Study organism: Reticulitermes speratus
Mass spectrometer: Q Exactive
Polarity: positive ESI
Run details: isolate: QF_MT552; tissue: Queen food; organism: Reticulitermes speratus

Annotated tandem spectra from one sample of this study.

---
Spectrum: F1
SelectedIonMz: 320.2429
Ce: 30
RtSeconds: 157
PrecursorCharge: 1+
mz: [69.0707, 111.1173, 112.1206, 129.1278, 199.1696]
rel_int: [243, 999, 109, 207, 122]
ann: ["C5H9+", "C8H15+", null, "C8H17O+ loss of C8H17NO4", "C12H23O2+ loss of C4H11NO3"]
ID: Ion C16H34NO5+, likely [M+NH4]+ of C16H30O5; structure open.

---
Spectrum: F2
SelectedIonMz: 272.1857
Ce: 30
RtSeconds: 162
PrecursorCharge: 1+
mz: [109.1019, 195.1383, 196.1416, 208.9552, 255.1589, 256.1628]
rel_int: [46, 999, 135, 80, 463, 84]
ann: ["C8H13+ loss of C6H13NO4", "C12H19O2+ loss of C2H7NO2", null, null, "C14H23O4+ loss of NH3", null]
ID: Ion C14H26NO4+, likely [M+NH4]+ of C14H22O4; structure open.
Structure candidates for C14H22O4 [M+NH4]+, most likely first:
  CCC1(C(C)C)OC(=O)C(=C(C)OC(C)=O)C1C (17%)
  CC(C)(C)CC(C)(C)C1=CC(=O)OC1CC(=O)O (6%)
  CCC1(CC)OC(=O)C(=C(C)OC(C)=O)C1(C)C (5%)
  other (72%)

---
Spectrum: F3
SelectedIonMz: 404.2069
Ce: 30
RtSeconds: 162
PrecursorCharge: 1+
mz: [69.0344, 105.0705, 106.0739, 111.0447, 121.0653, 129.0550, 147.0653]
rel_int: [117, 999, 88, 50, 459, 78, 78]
ann: ["C4H5O+", "C8H9+", null, "C6H7O2+", "C8H9O+", "C6H9O3+", "C6H11O4+"]
ID: Ion C22H30NO6+, likely [M+NH4]+ of C22H26O6; structure open.
Structure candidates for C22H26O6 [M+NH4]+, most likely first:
  Cc1ccc(C2OC3COC(c4ccc(C)cc4)OC3C(C(O)CO)O2)cc1 (47%)
  Cc1ccc(C2OCC(C(O)C(O)C3COC(c4ccc(C)cc4)O3)O2)cc1 (9%)
  Cc1ccccc1C1OC2COC(c3ccccc3C)OC2C(C(O)CO)O1 (4%)
  Cc1ccc(C2OCC(C3OC(c4ccc(C)cc4)OC3C(O)CO)O2)cc1 (3%)
  other (37%)

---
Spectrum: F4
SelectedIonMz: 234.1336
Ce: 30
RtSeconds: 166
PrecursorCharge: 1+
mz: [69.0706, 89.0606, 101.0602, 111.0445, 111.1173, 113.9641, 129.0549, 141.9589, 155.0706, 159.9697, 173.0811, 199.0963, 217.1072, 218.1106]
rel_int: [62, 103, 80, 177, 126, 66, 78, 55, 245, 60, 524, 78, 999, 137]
ann: ["C5H9+ loss of C5H11NO5", "C4H9O2+ loss of C6H11NO3", "C5H9O2+ loss of C5H11NO3", "C6H7O2+ loss of C4H13NO3", "C8H15+ loss of C2H5NO5", null, "C6H9O3+ loss of C4H11NO2", null, "C8H11O3+ loss of C2H9NO2", null, "C8H13O4+ loss of C2H7NO", "C10H15O4+ loss of H2O + NH3", "C10H17O5+ loss of NH3", null]
ID: Ion formula C10H20NO5+; adduct and structure open.

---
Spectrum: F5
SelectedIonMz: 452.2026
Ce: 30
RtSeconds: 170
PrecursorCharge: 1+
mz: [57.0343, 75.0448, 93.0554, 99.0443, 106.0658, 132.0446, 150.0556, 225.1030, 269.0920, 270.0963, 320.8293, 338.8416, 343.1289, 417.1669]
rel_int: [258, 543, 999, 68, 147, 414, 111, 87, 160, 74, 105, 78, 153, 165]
ann: ["C3H5O+", "C3H7O2+", "C3H9O3+", "C5H7O2+", "C7H8N+", "C8H6NO+", "C8H8NO2+", "C14H13N2O+", null, null, null, null, "C18H19N2O5+ loss of C3H11NO3", "C21H25N2O7+ loss of H2O + NH3"]
ID: Ion C21H30N3O8+, likely [M+NH4]+ of C21H26N2O8; structure open. Class: Benzene and substituted derivatives.
Structure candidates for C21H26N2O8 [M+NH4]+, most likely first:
  O=C(Nc1ccc(Cc2ccc(NC(=O)OCC(O)CO)cc2)cc1)OCC(O)CO (in silico) (21%)
  O=C(Nc1ccc(Cc2ccc(NC(=O)OC(CO)CO)cc2)cc1)OC(CO)CO (6%)
  other (73%)

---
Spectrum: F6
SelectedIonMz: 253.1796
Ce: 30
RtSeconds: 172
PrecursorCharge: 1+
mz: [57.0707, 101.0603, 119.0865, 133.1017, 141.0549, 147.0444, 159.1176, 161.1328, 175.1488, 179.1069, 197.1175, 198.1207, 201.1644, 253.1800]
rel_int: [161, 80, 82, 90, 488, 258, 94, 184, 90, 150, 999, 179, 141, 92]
ann: ["C4H9+ loss of C11H16O3", "C5H9O2+ loss of C10H16O", "C9H11+ loss of C6H14O3", "C10H13+ loss of C5H12O3", "C7H9O3+ loss of C8H16", null, "C12H15+ loss of C3H10O3", "C12H17+ loss of C3H8O3", "C13H19+ loss of C2H6O3", "C11H15O2+ loss of C4H10O", "C11H17O3+ loss of C4H8", null, null, "C15H25O3+ precursor"]
ID: Ion C15H25O3+, likely [M+H]+ of C15H24O3; structure open.

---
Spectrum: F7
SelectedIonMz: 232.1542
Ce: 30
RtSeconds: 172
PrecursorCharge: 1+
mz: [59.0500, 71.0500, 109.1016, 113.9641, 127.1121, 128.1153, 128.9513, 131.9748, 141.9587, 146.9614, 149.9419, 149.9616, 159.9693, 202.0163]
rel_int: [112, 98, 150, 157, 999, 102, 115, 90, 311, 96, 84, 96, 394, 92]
ann: ["C3H7O+ loss of C8H15NO3", "C4H7O+ loss of C7H15NO3", "C8H13+ loss of C3H9NO4", null, "C8H15O+ loss of C3H7NO3", null, null, null, null, null, null, null, null, null]
ID: Ion C11H22NO4+, likely [M+NH4]+ of C11H18O4; structure open.

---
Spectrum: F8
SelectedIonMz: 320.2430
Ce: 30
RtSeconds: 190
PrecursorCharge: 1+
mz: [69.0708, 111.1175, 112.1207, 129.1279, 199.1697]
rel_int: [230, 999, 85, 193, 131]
ann: ["C5H9+", "C8H15+", null, "C8H17O+ loss of C8H17NO4", "C12H23O2+ loss of C4H11NO3"]
ID: Ion C16H34NO5+, likely [M+NH4]+ of C16H30O5; structure open.

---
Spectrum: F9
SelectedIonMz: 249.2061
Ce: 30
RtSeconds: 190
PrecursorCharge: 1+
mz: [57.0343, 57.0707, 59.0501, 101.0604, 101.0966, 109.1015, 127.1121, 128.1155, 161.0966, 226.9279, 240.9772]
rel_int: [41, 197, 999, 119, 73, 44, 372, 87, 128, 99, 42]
ann: ["C3H5O+ loss of C10H24O3", "C4H9+ loss of C9H20O4", "C3H7O+ loss of C10H22O3", "C5H9O2+ loss of C8H20O2", "C6H13O+ loss of C7H16O3", "C8H13+ loss of C5H16O4", "C8H15O+ loss of C5H14O3", null, null, null, null]
ID: Ion C13H29O4+, likely [M+H]+ of C13H28O4; structure open. Class: Organooxygen compounds.

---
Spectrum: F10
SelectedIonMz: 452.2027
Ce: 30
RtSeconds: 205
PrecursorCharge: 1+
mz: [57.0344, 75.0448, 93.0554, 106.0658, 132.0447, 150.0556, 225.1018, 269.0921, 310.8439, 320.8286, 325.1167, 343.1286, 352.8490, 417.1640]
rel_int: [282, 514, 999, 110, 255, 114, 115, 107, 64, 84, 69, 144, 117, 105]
ann: ["C3H5O+", "C3H7O2+", "C3H9O3+", "C7H8N+", "C8H6NO+", "C8H8NO2+", null, null, null, null, null, null, null, null]
ID: Ion C21H30N3O8+, likely [M+NH4]+ of C21H26N2O8; structure open. Class: Benzene and substituted derivatives.
Structure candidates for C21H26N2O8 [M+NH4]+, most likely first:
  O=C(Nc1ccc(Cc2ccc(NC(=O)OCC(O)CO)cc2)cc1)OCC(O)CO (in silico) (21%)
  O=C(Nc1ccc(Cc2ccc(NC(=O)OC(CO)CO)cc2)cc1)OC(CO)CO (6%)
  other (73%)

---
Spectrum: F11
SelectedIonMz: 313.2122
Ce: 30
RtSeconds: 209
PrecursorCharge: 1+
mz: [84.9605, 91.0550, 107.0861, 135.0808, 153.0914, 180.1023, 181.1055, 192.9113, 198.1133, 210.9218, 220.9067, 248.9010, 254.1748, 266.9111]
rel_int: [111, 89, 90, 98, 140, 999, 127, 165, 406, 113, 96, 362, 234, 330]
ann: [null, "C7H7+", "C8H11+", "C9H11O+ loss of C7H18N2O3", "C9H13O2+ loss of C7H16N2O2", "C10H14NO2+ loss of C6H15NO2", null, null, "C10H16NO3+ loss of C6H13NO", null, null, null, "C14H24NO3+ loss of C2H5NO", null]
ID: Ion formula C16H29N2O4+; adduct and structure open.

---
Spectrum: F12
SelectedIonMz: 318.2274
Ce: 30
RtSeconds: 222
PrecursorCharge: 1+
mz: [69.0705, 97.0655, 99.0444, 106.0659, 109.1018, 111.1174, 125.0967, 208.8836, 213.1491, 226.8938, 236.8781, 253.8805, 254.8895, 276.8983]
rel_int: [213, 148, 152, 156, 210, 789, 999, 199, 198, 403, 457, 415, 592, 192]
ann: ["C5H9+", "C6H9O+", "C5H7O2+", null, "C8H13+", "C8H15+", "C8H13O+ loss of C8H19NO4", null, "C12H21O3+ loss of C4H11NO2", null, null, null, null, null]
ID: Ion C16H32NO5+, likely [M+NH4]+ of C16H28O5; structure open.

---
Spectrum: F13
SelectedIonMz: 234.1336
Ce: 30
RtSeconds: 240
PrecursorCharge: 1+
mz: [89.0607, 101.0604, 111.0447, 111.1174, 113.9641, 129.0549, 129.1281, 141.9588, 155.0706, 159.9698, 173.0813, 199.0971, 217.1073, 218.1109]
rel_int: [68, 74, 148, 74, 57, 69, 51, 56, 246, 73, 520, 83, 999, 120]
ann: ["C4H9O2+ loss of C6H11NO3", "C5H9O2+ loss of C5H11NO3", "C6H7O2+ loss of C4H13NO3", "C8H15+ loss of C2H5NO5", null, "C6H9O3+ loss of C4H11NO2", "C8H17O+ loss of C2H3NO4", null, "C8H11O3+ loss of C2H9NO2", null, "C8H13O4+ loss of C2H7NO", "C10H15O4+ loss of H2O + NH3", "C10H17O5+ loss of NH3", null]
ID: Ion formula C10H20NO5+; adduct and structure open.

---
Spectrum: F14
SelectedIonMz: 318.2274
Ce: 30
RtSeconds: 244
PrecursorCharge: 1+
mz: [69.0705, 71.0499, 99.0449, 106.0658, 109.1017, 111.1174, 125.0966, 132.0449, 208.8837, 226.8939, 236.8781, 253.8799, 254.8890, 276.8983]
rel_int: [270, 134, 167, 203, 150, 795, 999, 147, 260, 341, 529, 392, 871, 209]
ann: ["C5H9+", "C4H7O+", "C5H7O2+", null, "C8H13+", "C8H15+", "C8H13O+ loss of C8H19NO4", null, null, null, null, null, null, null]
ID: Ion formula C16H32NO5+; adduct and structure open.

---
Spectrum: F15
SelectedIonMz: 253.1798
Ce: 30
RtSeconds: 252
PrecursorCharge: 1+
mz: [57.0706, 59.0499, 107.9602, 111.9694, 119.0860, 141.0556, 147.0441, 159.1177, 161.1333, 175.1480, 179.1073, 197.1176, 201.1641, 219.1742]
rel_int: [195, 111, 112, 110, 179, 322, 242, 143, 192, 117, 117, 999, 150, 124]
ann: ["C4H9+ loss of C11H16O3", "C3H7O+ loss of C12H18O2", null, null, "C9H11+ loss of C6H14O3", "C7H9O3+ loss of C8H16", null, "C12H15+ loss of C3H10O3", "C12H17+ loss of C3H8O3", "C13H19+ loss of C2H6O3", "C11H15O2+ loss of C4H10O", "C11H17O3+ loss of C4H8", null, null]
ID: Ion C15H25O3+, likely [M+H]+ of C15H24O3; structure open.

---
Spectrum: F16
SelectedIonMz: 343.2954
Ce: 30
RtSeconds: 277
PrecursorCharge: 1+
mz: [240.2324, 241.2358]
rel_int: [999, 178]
ann: ["C15H30NO+ loss of C4H9NO2", null]
ID: Ion formula C19H39N2O3+; adduct and structure open. Class: Carboxylic acids and derivatives.

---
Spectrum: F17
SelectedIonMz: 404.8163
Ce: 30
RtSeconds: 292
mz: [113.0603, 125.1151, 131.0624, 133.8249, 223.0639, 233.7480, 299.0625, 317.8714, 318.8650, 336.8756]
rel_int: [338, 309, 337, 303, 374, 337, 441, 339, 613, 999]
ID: Unassigned.

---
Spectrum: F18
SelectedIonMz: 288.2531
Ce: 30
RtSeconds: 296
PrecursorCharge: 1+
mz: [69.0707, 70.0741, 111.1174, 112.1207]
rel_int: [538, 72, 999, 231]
ann: ["C5H9+", null, "C8H15+ loss of C8H19NO3", null]
ID: Ion formula C16H34NO3+; adduct and structure open.

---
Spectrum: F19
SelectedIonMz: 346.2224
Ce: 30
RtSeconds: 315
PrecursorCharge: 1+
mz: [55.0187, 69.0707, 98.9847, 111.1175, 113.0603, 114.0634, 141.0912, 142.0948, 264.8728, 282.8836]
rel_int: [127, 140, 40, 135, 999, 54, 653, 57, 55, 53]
ann: ["C3H3O+", "C5H9+", null, "C8H15+", "C6H9O2+", null, "C8H13O2+", null, null, null]
ID: Ion C17H32NO6+, likely [M+NH4]+ of C17H28O6; structure open.

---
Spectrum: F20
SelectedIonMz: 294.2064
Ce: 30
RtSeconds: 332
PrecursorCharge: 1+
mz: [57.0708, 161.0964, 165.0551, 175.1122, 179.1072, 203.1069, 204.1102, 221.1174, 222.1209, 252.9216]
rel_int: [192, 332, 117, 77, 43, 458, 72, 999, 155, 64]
ann: ["C4H9+", "C11H13O+ loss of C6H15NO2", "C9H9O3+ loss of C8H19N", "C12H15O+ loss of C5H13NO2", "C11H15O2+ loss of C6H13NO", null, null, "C13H17O3+ loss of C4H11N", null, null]
ID: Ion formula C17H28NO3+; adduct and structure open.

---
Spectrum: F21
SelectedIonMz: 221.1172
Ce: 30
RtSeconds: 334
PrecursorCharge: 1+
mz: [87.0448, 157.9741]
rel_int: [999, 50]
ann: ["C4H7O2+ loss of C9H10O", null]
ID: Ion formula C13H17O3+; adduct and structure open.

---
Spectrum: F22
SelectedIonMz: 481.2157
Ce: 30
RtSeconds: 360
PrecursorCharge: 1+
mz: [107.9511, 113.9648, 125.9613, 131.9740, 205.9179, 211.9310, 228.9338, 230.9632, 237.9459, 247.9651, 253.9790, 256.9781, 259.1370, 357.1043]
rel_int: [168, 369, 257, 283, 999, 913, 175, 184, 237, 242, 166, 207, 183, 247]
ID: Not annotated.

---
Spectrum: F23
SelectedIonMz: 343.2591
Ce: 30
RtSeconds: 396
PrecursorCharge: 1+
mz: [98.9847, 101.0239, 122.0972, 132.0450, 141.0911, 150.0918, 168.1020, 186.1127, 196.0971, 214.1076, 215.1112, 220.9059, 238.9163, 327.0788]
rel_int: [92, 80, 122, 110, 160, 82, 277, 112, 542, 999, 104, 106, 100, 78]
ann: [null, "C4H5O3+", "C8H12N+", "C8H6NO+", "C8H13O2+", "C9H12NO+ loss of C9H23NO3", "C9H14NO2+ loss of C9H21NO2", "C9H16NO3+ loss of C9H19NO", null, "C10H16NO4+ loss of C8H19N", null, null, null, null]
ID: Ion C18H35N2O4+, likely [M+NH4]+ of C18H31NO4; structure open.

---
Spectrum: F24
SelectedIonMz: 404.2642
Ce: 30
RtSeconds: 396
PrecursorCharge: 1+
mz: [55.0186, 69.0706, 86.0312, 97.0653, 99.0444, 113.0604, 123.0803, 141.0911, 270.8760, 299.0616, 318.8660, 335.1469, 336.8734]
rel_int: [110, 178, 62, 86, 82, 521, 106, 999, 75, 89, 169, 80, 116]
ann: ["C3H3O+", "C5H9+", null, "C6H9O+", "C5H7O2+", "C6H9O2+", "C8H11O+", "C8H13O2+", null, null, null, null, null]
ID: Ion C20H38NO7+, likely [M+NH4]+ of C20H34O7; structure open.
Structure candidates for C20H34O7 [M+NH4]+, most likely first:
  C=CC(=O)OC(C)COC(C)COC(C)COC(C)CC(C)OC(=O)C=C (in silico) (13%)
  other (87%)

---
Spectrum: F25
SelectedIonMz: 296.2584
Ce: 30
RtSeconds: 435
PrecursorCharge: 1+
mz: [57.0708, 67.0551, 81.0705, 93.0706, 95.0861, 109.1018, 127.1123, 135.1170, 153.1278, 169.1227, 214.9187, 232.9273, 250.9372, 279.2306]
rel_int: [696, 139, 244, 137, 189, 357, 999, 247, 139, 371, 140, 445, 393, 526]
ann: ["C4H9+", "C5H7+", "C6H9+", "C7H9+", "C7H11+", "C8H13+ loss of C10H21NO2", "C8H15O+ loss of C10H19NO", "C10H15+ loss of C8H19NO2", "C10H17O+ loss of C8H17NO", "C10H17O2+ loss of C8H17N", null, null, null, null]
ID: Ion formula C18H34NO2+; adduct and structure open.

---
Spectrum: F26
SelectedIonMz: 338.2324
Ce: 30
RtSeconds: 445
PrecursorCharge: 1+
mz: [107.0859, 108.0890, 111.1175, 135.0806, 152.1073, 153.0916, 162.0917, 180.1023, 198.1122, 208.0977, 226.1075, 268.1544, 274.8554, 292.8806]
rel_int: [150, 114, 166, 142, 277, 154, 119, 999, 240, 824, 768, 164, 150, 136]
ann: ["C8H11+", null, "C8H15+", "C9H11O+", "C9H14NO+ loss of C10H18O3", "C9H13O2+ loss of C10H19NO2", "C10H12NO+ loss of C9H20O3", "C10H14NO2+ loss of C9H18O2", "C10H16NO3+ loss of C9H16O", "C11H14NO3+ loss of C8H18O", "C11H16NO4+ loss of C8H16", "C14H22NO4+ loss of C5H10", null, null]
ID: Ion formula C19H32NO4+; adduct and structure open.

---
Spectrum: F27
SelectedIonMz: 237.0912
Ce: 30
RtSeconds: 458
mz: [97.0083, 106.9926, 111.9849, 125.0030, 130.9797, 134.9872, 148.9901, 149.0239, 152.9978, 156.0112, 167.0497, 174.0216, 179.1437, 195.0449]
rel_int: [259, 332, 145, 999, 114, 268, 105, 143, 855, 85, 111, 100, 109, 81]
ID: No confident match or formula.

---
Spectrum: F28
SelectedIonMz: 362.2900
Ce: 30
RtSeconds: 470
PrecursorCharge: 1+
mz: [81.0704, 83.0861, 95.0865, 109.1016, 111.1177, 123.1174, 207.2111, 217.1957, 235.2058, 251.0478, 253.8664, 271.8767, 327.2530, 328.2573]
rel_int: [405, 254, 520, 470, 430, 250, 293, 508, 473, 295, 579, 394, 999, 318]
ann: ["C6H9+", "C6H11+", "C7H11+", "C8H13+", "C8H15+", "C9H15+", null, "C16H25+ loss of C3H15NO5", "C16H27O+ loss of C3H13NO4", null, null, null, "C19H35O4+ loss of H2O + NH3", null]
ID: Ion C19H40NO5+, likely [M+NH4]+ of C19H36O5; structure open.

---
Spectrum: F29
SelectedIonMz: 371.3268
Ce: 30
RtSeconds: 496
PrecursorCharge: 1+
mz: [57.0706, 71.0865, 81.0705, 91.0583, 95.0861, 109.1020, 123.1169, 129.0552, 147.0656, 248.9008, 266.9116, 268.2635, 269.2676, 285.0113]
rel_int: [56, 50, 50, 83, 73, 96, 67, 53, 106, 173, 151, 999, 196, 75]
ann: ["C4H9+", "C5H11+", "C6H9+", null, "C7H11+", "C8H13+", "C9H15+", "C6H9O3+", null, null, null, "C17H34NO+ loss of C4H9NO2", null, null]
ID: Ion formula C21H43N2O3+; adduct and structure open.

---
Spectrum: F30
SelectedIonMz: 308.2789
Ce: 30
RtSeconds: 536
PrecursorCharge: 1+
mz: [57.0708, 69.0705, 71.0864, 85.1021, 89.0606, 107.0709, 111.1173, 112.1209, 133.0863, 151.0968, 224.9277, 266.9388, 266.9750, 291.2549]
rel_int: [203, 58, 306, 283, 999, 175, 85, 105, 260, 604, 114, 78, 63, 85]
ann: ["C4H9+", "C5H9+", "C5H11+", "C6H13+", null, "C4H11O3+", "C8H15+ loss of C8H23NO4", null, null, "C6H15O4+ loss of C10H23N", null, null, null, null]
ID: Ion C16H38NO4+, likely [M+NH4]+ of C16H34O4; structure open. Class: Organooxygen compounds.
Structure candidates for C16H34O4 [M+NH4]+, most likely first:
  2-[2-(2-decoxyethoxy)ethoxy]ethanol, CCCCCCCCCCOCCOCCOCCO (49%)
  2-[2-[2-(8-methylnonoxy)ethoxy]ethoxy]ethanol, CC(C)CCCCCCCOCCOCCOCCO (14%)
  2-[2-[2-(3-methylnonoxy)ethoxy]ethoxy]ethanol, CCCCCCC(C)CCOCCOCCOCCO (6%)
  2-[2-[2-(7-methylnonoxy)ethoxy]ethoxy]ethanol, CCC(C)CCCCCCOCCOCCOCCO (4%)
  other (27%)

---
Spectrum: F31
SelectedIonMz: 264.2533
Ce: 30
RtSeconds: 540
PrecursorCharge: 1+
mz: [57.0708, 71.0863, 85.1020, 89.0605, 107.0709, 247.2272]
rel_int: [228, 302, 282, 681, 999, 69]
ann: ["C4H9+", "C5H11+ loss of C9H23NO3", "C6H13+ loss of C8H21NO3", null, "C4H11O3+ loss of C10H23N", "C14H31O3+ loss of NH3"]
ID: Ion C14H34NO3+, likely [M+NH4]+ of C14H30O3; structure open.
Structure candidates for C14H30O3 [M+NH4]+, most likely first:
  2-(2-decoxyethoxy)ethanol, CCCCCCCCCCOCCOCCO (24%)
  2-[2-(8-methylnonoxy)ethoxy]ethanol, CC(C)CCCCCCCOCCOCCO (8%)
  2-[2-(7-methylnonoxy)ethoxy]ethanol, CCC(C)CCCCCCOCCOCCO (4%)
  other (64%)

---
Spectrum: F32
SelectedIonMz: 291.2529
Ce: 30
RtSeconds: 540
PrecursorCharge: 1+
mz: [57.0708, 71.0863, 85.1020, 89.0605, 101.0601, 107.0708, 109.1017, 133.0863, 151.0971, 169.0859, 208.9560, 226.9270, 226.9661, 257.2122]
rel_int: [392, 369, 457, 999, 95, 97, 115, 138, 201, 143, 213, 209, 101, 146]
ann: ["C4H9+", "C5H11+", "C6H13+", null, "C5H9O2+ loss of C11H26O2", "C4H11O3+ loss of C12H24O", "C8H13+ loss of C8H22O4", null, "C6H15O4+ loss of C10H20", null, null, null, null, "C15H29O3+ loss of CH6O"]
ID: Ion C16H35O4+, likely [M+H]+ of C16H34O4; structure open. Class: Organooxygen compounds.
Structure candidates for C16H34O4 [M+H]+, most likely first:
  2-[2-(2-decoxyethoxy)ethoxy]ethanol, CCCCCCCCCCOCCOCCOCCO (43%)
  other (57%)

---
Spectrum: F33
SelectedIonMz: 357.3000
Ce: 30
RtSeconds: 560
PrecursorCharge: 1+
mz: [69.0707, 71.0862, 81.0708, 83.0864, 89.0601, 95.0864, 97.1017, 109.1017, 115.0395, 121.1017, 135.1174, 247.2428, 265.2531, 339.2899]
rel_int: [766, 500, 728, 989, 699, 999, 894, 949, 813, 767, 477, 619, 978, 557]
ann: ["C5H9+", "C5H11+", "C6H9+", "C6H11+", null, "C7H11+", "C7H13+", "C8H13+", "C5H7O3+", "C9H13+", "C10H15+", "C18H31+ loss of C3H10O4", "C18H33O+ loss of C3H8O3", "C21H39O3+ loss of H2O"]
ID: Lipid MG 18:1 (C21H40O4, [M+H]+); chains and positions are not fixed.
